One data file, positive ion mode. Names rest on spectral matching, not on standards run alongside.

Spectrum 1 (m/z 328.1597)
major (> 25 %): m/z 87.0439 [C4H7O2+]; 111.0436 [C6H7O2+]; 129.0544 [C6H9O3+]
minor (≤ 25 %): m/z 69.0334 [C4H5O+]; 70.0651; 75.0439 [C3H7O2+]; 83.0490 [C5H7O+]; 85.0282 [C4H5O2+]; 97.0282 [C5H5O2+]; 147.0649 [C6H11O4+]; 173.0798 [C8H13O4+]; 257.1016 [C12H17O6+ (loss of H9NO3)]; 315.8031; 328.1555
Interpretation: The ion is C12H26NO9+. RT = 70 s

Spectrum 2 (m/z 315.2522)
major (> 25 %): m/z 69.0698 [C5H9+]; 81.0696 [C6H9+]; 93.0698 [C7H9+]; 121.1010 [C9H13+]; 139.1116 [C9H15O+]; 203.1276 [C10H19O4+]; 259.1903 [C14H27O4+ (*OC(=O)CCCCCCCCC(=O)OCCCC)]
minor (≤ 25 %): m/z 55.0544 [C4H7+]; 67.0542 [C5H7+]; 79.0540 [C6H7+]; 95.0852 [C7H11+]; 97.0647 [C6H9O+]; 97.1011 [C7H13+]; 131.0852 [C10H11+]
Interpretation: Putatively Dibutyl sebacate (C18H34O4, [M+H]+): C(CCC)OC(=O)CCCCCCCCC(=O)OCCCC. Belongs to Lipids and lipid-like molecules > Fatty Acyls. RT = 69 s

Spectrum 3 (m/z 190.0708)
major (> 25 %): m/z 90.0548 [C3H8NO2+]; 101.0232 [C4H5O3+ (loss of C3H7NO2)]; 126.0548 [C6H8NO2+ (loss of CH2O2 + H2O)]
minor (≤ 25 %): m/z 55.0180 [C3H3O+]; 73.0283 [C3H5O2+]; 84.0442 [C4H6NO+]; 98.0600 [C5H8NO+ (loss of C2H4O4)]; 107.9061; 130.0498 [C5H8NO3+ (loss of C2H4O2)]; 144.0650 [C6H10NO3+ (loss of CH2O2)]; 144.1017; 162.0545; 166.9427; 172.0601 [C7H10NO4+ (loss of H2O)]
Interpretation: The ion is C7H12NO5+. Likely class: Carboxylic acids and derivatives. RT = 68 s

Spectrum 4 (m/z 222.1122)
major (> 25 %): m/z 58.0652 [C3H8N+]; 119.0491 [C8H7O+]; 135.0438 [C8H7O2+ (loss of C4H9NO)]; 178.1221 [C11H16NO+ (loss of CO2)]; 222.1121 [C12H16NO3+ precursor]
minor (≤ 25 %): m/z 59.0730; 60.0809 [C3H10N+]; 107.0487 [C7H7O+]; 118.0410 [C8H6O+•]; 128.0711 [C6H10NO2+ (loss of C6H6O)]; 162.0393; 163.0387 [C9H7O3+ (loss of C3H9N)]; 176.0739; 176.0884
Interpretation: The ion is C12H16NO3+. RT = 72 s

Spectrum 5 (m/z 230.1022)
major (> 25 %): m/z 70.0651 [C4H8N+]; 86.0599 [C4H8NO+]; 97.0283 [C5H5O2+]; 98.0599 [C5H8NO+]; 100.0755 [C5H10NO+]; 142.0861 [C7H12NO2+ (loss of C3H4O3)]; 182.0807 [C9H12NO3+ (loss of CH4O2)]; 194.0809 [C10H12NO3+ (loss of 2 H2O)]; 212.0915 [C10H14NO4+ (loss of H2O)]
minor (≤ 25 %): m/z 60.0809 [C3H10N+]; 109.0281 [C6H5O2+]; 114.0911 [C6H12NO+]; 143.0892; 230.1021 [C10H16NO5+ precursor]
Interpretation: Ion formula probably C10H16NO5+. RT = 69 s

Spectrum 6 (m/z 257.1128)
major (> 25 %): m/z 108.0443 [C6H6NO+]; 125.0708 [C6H9N2O+]; 180.0652 [C9H10NO3+ (loss of C2H7NO2)]; 222.0757 [C11H12NO4+ (loss of H2O + NH3)]; 240.0865 [C11H14NO5+ (loss of NH3)]; 257.1122 [C11H17N2O5+ precursor]
minor (≤ 25 %): m/z 70.0650 [C4H8N+]; 82.0650 [C5H8N+]; 83.0492 [C5H7O+]; 152.0703 [C8H10NO2+]; 154.0862 [C8H12NO2+]; 194.0807 [C10H12NO3+ (loss of CH5NO2)]; 197.0921 [C9H13N2O3+ (loss of C2H4O2)]; 204.0653 [C11H10NO3+ (loss of 2 H2O + NH3)]
Interpretation: Ion C11H17N2O5+, likely [M+H]+ of C11H16N2O5; structure open. RT = 68 s.
Ranked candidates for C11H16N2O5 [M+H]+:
- 1-(beta-Ribofuranosyl)-1,4-dihydronicotinamide, NC(=O)C1=CN(C2OC(CO)C(O)C2O)C=CC1, p=46%
- NC(=O)C1(C2OC(CO)C(O)C2O)C=CC=CN1, p=6%
- NC(=O)C1=CN(C2(O)COC(CO)C2O)C=CC1, p=4%
- other, p=44%

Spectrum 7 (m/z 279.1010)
major (> 25 %): m/z 56.0496 [C3H6N+]; 84.0443 [C4H6NO+]; 104.0527 [C4H10NS+]; 133.0319 [C5H9O2S+]; 149.0232 [C8H5O3+]; 150.0581 [C5H12NO2S+]
minor (≤ 25 %): m/z 61.0105 [C2H5S+]; 67.0543; 70.0650; 81.0697; 87.0261 [C4H7S+]; 95.0853; 102.0547 [C4H8NO2+]; 130.0496 [C5H8NO3+]
Interpretation: Tentative: gamma-Glutamylmethionine (C10H18N2O5S, [M+H]+), CSCCC(NC(=O)CCC(N)C(=O)O)C(=O)O, or a close isomer. Compound class: Organic acids and derivatives / Carboxylic acids and derivatives. RT = 72 s

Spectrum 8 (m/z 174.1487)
major (> 25 %): m/z 60.0809 [C3H10N+]; 174.1486 [C9H20NO2+ precursor]
minor (≤ 25 %): m/z 58.0652 [C3H8N+]; 59.0730; 69.0697 [C5H9+]; 72.0808 [C4H10N+]; 73.0645 [C4H9O+]; 82.0648 [C5H8N+ (loss of C4H12O2)]; 114.0549; 114.0912 [C6H12NO+ (loss of C3H8O)]; 115.0944; 128.0704; 131.1177; 146.0599
Interpretation: The ion is C9H20NO2+. Likely class: Carboxylic acids and derivatives. RT = 73 s

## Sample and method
Organism or sample type: Mus musculus
Instrument: Q Exactive
Extract: 70% methanol
Genotype: Baat knockout
Material: feces
Project: BAAT knockout mouse metabolome
Keywords: Mouse, bile acid, BAAT
